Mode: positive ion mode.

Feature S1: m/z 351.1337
strong (>30%): 333.123 [C20H17N2O3+ (H2O lost)] 351.133 [C20H19N2O4+ precursor]
medium (5-30%): 249.105 289.131 [C19H17N2O+ (CH2O3 lost)] 305.129 [C19H17N2O2+ (CH2O2 lost)] 334.127
weak (<5%): 210.052 248.091 [C13H14NO4+] 277.138 306.126 335.111 349.162
Ion formula C20H19N2O4+; adduct and structure open. RT = 2.8 min

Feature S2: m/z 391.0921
strong (>30%): 355.071 [C21H11N2O4+ (2 H2O lost)] 373.082 [C21H13N2O5+ (H2O lost)] 391.092 [C21H15N2O6+ precursor]
medium (5-30%): 196.039 271.085 [C18H11N2O+] 310.073 311.080 [C20H11N2O2+ (CH4O4 lost)] 327.076 [C20H11N2O3+ (CH2O2 + H2O lost)] 356.074 374.085
weak (<5%): 255.090 [C18H11N2+] 299.082 [C19H11N2O2+ (C2H4O4 lost)] 328.080
Ion C21H15N2O6+, likely [M+H]+ of C21H14N2O6; structure open. RT = 2.9 min

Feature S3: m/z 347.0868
strong (>30%): 148.039 [C8H6NO2+] 166.049 [C8H8NO3+]
medium (5-30%): 120.043 167.052 347.085 [C16H15N2O7+ precursor]
weak (<5%): 329.077 [C16H13N2O6+ (H2O lost)] 345.088
Ion C16H15N2O7+, likely [M+H]+ of C16H14N2O7; structure open. RT = 2.9 min

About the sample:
Sample origin: Homo sapiens
Mass spectrometer: maXis
Study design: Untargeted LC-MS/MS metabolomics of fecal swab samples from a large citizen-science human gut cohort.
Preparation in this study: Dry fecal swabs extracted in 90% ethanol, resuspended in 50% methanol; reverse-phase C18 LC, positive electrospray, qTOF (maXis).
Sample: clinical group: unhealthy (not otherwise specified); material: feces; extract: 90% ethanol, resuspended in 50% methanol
Project: AmericanGut3K dataset
Keywords: Fecal
Repository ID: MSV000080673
